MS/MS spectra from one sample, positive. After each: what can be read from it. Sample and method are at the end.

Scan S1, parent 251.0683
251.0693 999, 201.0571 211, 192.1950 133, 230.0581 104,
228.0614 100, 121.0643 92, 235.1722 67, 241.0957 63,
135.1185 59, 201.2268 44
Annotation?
Unknown. Observed at 7.0 min.

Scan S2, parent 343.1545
241.0856 999 <C15H13O3+>, 189.0546 485 <C11H9O3+>, 259.0974 474 <C15H15O4+ (loss of C5H8O)>, 343.1577 298 <C20H23O5+ (precursor)>,
182.0724 157 <C13H10O+•>, 226.0656 133, 210.0695 120, 198.0670 105 <C13H10O2+•>,
85.0636 97, 190.0590 86, 242.0931 85, 170.0655 82,
181.0655 75 <C13H9O+>, 203.1828 75, 131.0500 71 <C9H7O+>, 143.0815 70,
153.0687 69, 325.1429 69 <C20H21O4+ (loss of H2O)>, 183.0455 62, 155.0838 58,
199.0390 56 <C12H7O3+>, 211.0704 56, 240.1617 55, 199.0771 50,
171.0429 46, 213.0931 46, 183.0778 41, 225.0540 41 <C14H9O3+>
Which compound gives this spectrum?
Ion formula C20H23O5+; adduct and structure open. Class: Coumarins and derivatives. Estimated probability 1.00. Observed at 7.1 min.
Structure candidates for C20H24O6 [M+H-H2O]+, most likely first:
- COc1ccc2ccc(=O)oc2c1C=CC(CO)COC(=O)CC(C)C 0.07
- C=C(COC(=O)CC(C)C)C(O)Cc1c(OC)ccc2ccc(=O)oc12 (in silico) 0.04
- Casegravol isovalerate, COc1ccc2ccc(=O)oc2c1C=CC(C)(O)COC(=O)CC(C)C 0.04
- none of these 0.85

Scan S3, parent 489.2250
489.2259 999 <C28H34NaO6+ (precursor)>, 445.2356 153 <C27H34NaO4+ (loss of CO2)>, 401.2444 89 <C26H34NaO2+ (loss of C2O4)>, 189.0547 78 <C11H9O3+>,
487.1761 55, 446.2403 37, 469.1668 37, 373.1798 36 <C25H25O3+>,
259.0956 29 <C15H15O4+>, 470.1652 28, 264.1013 26, 402.2459 23,
445.1629 22 <C25H26NaO6+ (loss of C3H8)>, 229.0856 21 <C14H13O3+>, 131.0494 19 <C9H7O+>, 261.1123 16 <C15H17O4+>,
269.1188 16, 311.1242 14 <C17H20NaO4+>, 374.1870 13, 403.2505 13,
378.1060 12, 177.0550 11 <C10H9O3+>, 441.1428 11, 261.1827 10 <C15H26NaO2+>,
282.1120 10, 361.2458 9, 267.1004 9 <C17H15O3+>, 407.2543 8
Which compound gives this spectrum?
Ion C28H34NaO6+, likely [M+Na]+ of C28H34O6; structure open. Estimated probability 0.92. Observed at 5.6 min.

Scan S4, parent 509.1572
281.0792 999 <C15H14NaO4+>, 509.1560 522 <C29H26NaO7+ (precursor)>, 251.0677 376 <C14H12NaO3+>, 265.0840 356 <C15H14NaO3+>,
299.0889 258 <C15H16NaO5+>, 282.0815 147, 269.0793 120 <C14H14NaO4+>, 266.0856 72,
267.0666 58, 252.0740 54, 300.0945 42, 401.1173 35
What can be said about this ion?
Ion C29H26NaO7+, likely [M+Na]+ of C29H26O7; structure open. Estimated probability 0.92. Observed at 6.2 min.

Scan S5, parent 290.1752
245.1165 999 <C15H17O3+ (loss of C2H7N)>, 189.0552 926 <C11H9O3+>, 131.0481 249 <C9H7O+>, 275.0749 138,
190.0561 118, 267.0914 118, 229.0889 110, 265.0485 105,
246.1210 102, 251.0662 101, 266.0713 87, 266.1017 80,
132.0534 75, 243.0944 65, 175.0346 63, 280.0818 63,
280.1117 61, 256.0725 55, 279.9375 55, 274.0669 54,
276.0886 54, 161.0582 53, 238.0521 53, 151.0383 51 <C8H7O3+>,
121.8534 50, 255.0568 48, 133.0632 47, 273.0333 47
Which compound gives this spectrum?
Ion formula C17H24NO3+; adduct and structure open. Estimated probability 0.97. Observed at 6.3 min.

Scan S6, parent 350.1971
189.0552 999 <C11H9O3+>, 231.1023 648 <C14H15O3+>, 333.1708 227 <C19H25O5+ (loss of NH3)>, 190.0579 111,
131.0505 108, 232.1051 58, 261.2237 33, 334.1714 29
Which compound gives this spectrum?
Ion C19H28NO5+, likely [M+NH4]+ of C19H24O5; structure open. Class: Coumarins and derivatives. Estimated probability 0.99. Observed at 7.0 min.

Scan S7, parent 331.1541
229.0858 999 <C14H13O3+>, 187.0389 555 <C11H7O3+>, 230.0897 130, 175.0395 128 <C10H7O3+>,
131.0494 61 <C9H7O+>, 159.0484 57, 188.0436 44, 329.1773 33,
187.0742 30, 309.0686 26, 308.0986 25, 231.0985 23,
172.0509 22, 277.1483 22, 259.0903 21, 201.0902 20
Identity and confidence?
Ion C19H23O5+, likely [M+H]+ of C19H22O5; structure open. Class: Coumarins and derivatives. Estimated probability 0.98. Observed at 6.9 min.
Structure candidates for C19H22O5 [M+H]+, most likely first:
- columbianetin isovalerate, CC(C)CC(=O)OC(C)(C)C1Cc2c(ccc3ccc(=O)oc23)O1 0.22
- CCC(C)C(=O)OC(C)(C)C1Cc2c(ccc3ccc(=O)oc23)O1 0.08
- none of these 0.70

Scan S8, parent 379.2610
379.2614 999 <C24H36NaO2+ (precursor)>, 217.1206 218 <C12H18NaO2+>, 313.1451 44, 218.1248 24,
314.1484 8, 147.1157 7, 257.0840 7, 259.1016 7,
377.2856 6
What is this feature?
Ion formula C24H36NaO2+; adduct and structure open. Another ion of the same compound would help confirm this. Estimated probability 0.98. Observed at 8.7 min.

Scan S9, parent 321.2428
161.1322 999 <C12H17+>, 159.1160 929 <C12H15+>, 281.0786 656, 321.2425 447 <C20H33O3+ (precursor)>,
201.1645 406 <C15H21+>, 177.1269 353 <C12H17O+>, 219.1747 247 <C15H23O+>, 299.0988 235,
160.1224 211, 119.0855 204 <C9H11+>, 93.0692 197 <C7H9+>, 85.0670 183,
282.0785 173, 217.1604 149, 105.0722 120, 239.0536 115,
131.0835 113, 107.0866 103, 145.1033 98, 173.1335 98,
149.1328 96 <C11H17+>, 157.0266 96, 202.1639 94, 303.0554 91,
213.0527 89, 217.0050 89, 177.1044 84, 187.0489 82
What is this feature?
Ion formula C20H33O3+; adduct and structure open. Estimated probability 0.99. Observed at 6.4 min.

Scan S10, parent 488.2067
471.1784 999 <C29H27O6+ (loss of NH3)>, 189.0535 460, 259.0948 259, 265.0839 222,
203.0702 192 <C12H11O3+>, 269.1177 190 <C17H17O3+>, 472.1813 186, 245.1154 177,
175.0397 172 <C10H7O3+>, 297.1482 107 <C19H21O3+>, 283.1321 90 <C18H19O3+>, 255.1005 83 <C16H15O3+>,
264.0723 79, 215.0683 78, 349.0673 74, 251.0711 70 <C16H11O3+>,
241.0869 65, 229.0866 59 <C14H13O3+>, 246.1212 50, 473.1881 45,
190.0568 43, 270.1232 42, 131.0453 38, 243.1001 36,
204.0693 35, 369.1024 34, 201.0526 34, 283.0867 33
Which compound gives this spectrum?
Ion C29H30NO6+, likely [M+NH4]+ of C29H26O6; structure open. Estimated probability 0.96. Observed at 6.7 min.

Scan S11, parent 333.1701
189.0548 999 <C11H9O3+>, 231.1027 489, 131.0482 138 <C9H7O+>, 190.0608 118,
149.0592 71 <C9H9O2+>, 232.1038 36, 333.1697 26 <C19H25O5+ (precursor)>, 159.0441 25
Annotation?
Ion formula C19H25O5+; adduct and structure open. Another ion of the same compound would help confirm this. Estimated probability 0.97. Observed at 7.0 min.

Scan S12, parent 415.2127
397.2006 999 <C24H29O5+ (loss of H2O)>, 415.2112 814 <C24H31O6+ (precursor)>, 355.1904 268 <C22H27O4+ (loss of C2H4O2)>, 398.2059 249,
313.1445 186 <C19H21O4+>, 327.1565 139, 356.1989 129 <C22H28O4+•>, 299.0916 97 <C17H15O5+>,
299.1294 88, 341.1370 87 <C20H21O5+ (loss of C4H10O)>, 369.2047 75 <C23H29O4+ (loss of CH2O2)>, 257.0790 70,
299.1658 68, 367.1843 67, 243.0651 58 <C14H11O4+>, 311.1645 52 <C20H23O3+>,
229.0880 47, 258.0845 44, 283.0975 42 <C17H15O4+>, 329.1418 42,
339.1606 42, 341.2188 42, 314.1486 41, 165.0686 39,
303.0587 38, 271.1255 37, 215.1084 36, 284.0988 36
Identity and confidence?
Ion C24H31O6+, likely [M+H]+ of C24H30O6; structure open. Estimated probability 0.96. Observed at 7.5 min.

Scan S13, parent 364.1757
203.0709 999 <C12H11O3+>, 245.0808 812 <C14H13O4+>, 329.1373 298 <C19H21O5+ (loss of H2O + NH3)>, 175.0407 204,
347.1481 187 <C19H23O6+ (loss of NH3)>, 227.0721 128, 187.0373 100, 246.0852 93,
204.0739 63, 191.0309 42, 229.0844 37, 330.1434 35,
332.1081 31, 247.0867 30, 263.0926 30, 147.0401 28,
176.0439 27, 362.2394 25, 347.1081 23, 339.0807 22
Identity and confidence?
Ion formula C19H26NO6+; adduct and structure open. Class: Coumarins and derivatives. Estimated probability 1.00. Observed at 5.9 min.

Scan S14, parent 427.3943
409.3825 999 <C30H49+ (loss of H2O)>, 427.3939 748 <C30H51O+ (precursor)>, 205.1952 604 <C15H25+>, 203.1800 457 <C15H23+>,
149.1327 418 <C11H17+>, 135.1177 259 <C10H15+>, 121.1016 238 <C9H13+>, 163.1483 238 <C12H19+>,
95.0865 226, 137.1314 222, 81.0697 215 <C6H9+>, 123.1163 203 <C9H15+>,
147.1170 184 <C11H15+>, 109.1015 165 <C8H13+>, 410.3867 152, 217.1962 151,
191.1799 125 <C14H23+>, 221.1873 119, 177.1658 114, 175.1515 91,
150.1351 90, 206.1959 88, 189.1629 83 <C14H21+>, 259.2421 81 <C19H31+>,
161.1329 81 <C12H17+>, 151.1478 78 <C11H19+>, 187.1464 76, 133.1031 69
What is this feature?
Ion C30H51O+, likely [M+H]+ of C30H50O; structure open. Estimated probability 0.99. Observed at 7.0 min.

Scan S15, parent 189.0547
189.0542 999 <C11H9O3+ (precursor)>, 131.0488 635 <C9H7O+ (loss of C2H2O2)>, 159.0449 40 <C10H7O2+ (loss of CH2O)>, 161.0601 37 <C10H9O2+ (loss of CO)>,
132.0521 34, 103.0539 30 <C8H7+ (loss of C3H2O3)>, 133.0657 21
Identity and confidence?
Ion formula C11H9O3+; adduct and structure open. Estimated probability 1.00. Observed at 6.3 min.
Structure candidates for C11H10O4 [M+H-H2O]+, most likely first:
- 8-(hydroxymethyl)-7-methoxy-2H-chromen-2-one, COc1ccc2ccc(=O)oc2c1CO 0.11
- none of these 0.89

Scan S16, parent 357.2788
165.1279 999 <C11H17O+>, 151.1130 984, 147.1173 867 <C11H15+>, 133.1016 720 <C10H13+>,
339.2688 687 <C24H35O+ (loss of H2O)>, 93.0689 591 <C7H9+>, 173.1354 547, 159.1160 500 <C12H15+>,
191.1423 492 <C13H19O+>, 357.2818 474 <C24H37O2+ (precursor)>, 321.2584 455 <C24H33+ (loss of 2 H2O)>, 161.1324 433 <C12H17+>,
299.2310 397, 149.1295 389, 119.0844 378, 231.1765 371,
81.0694 349 <C6H9+>, 135.1172 323 <C10H15+>, 177.1279 323 <C12H17O+>, 225.1699 294,
95.0858 261 <C7H11+>, 163.1108 261 <C11H15O+>, 157.1003 246 <C12H13+>, 152.1151 231,
213.1620 224, 281.2224 224, 105.0687 220, 113.0947 220
Annotation?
Ion formula C24H37O2+; adduct and structure open. Estimated probability 1.00. Observed at 8.7 min.

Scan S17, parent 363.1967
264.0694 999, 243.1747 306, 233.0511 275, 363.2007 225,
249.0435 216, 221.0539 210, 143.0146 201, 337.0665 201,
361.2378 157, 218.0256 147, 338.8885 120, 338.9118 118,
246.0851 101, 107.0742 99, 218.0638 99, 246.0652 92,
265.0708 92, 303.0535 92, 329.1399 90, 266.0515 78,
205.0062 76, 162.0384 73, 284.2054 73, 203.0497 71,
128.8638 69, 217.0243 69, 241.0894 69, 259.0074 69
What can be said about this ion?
No confident match or formula. Observed at 7.1 min.

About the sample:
Species: Citrus sinensis
Acquired on: maXis 4G
Preparation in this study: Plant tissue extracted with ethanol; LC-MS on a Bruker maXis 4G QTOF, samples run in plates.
Hlb disease rating: 2
Strain: Parson Brown
Genotype: rootstock: Sour Orange
Material: Roots
Health: Survivor
Study: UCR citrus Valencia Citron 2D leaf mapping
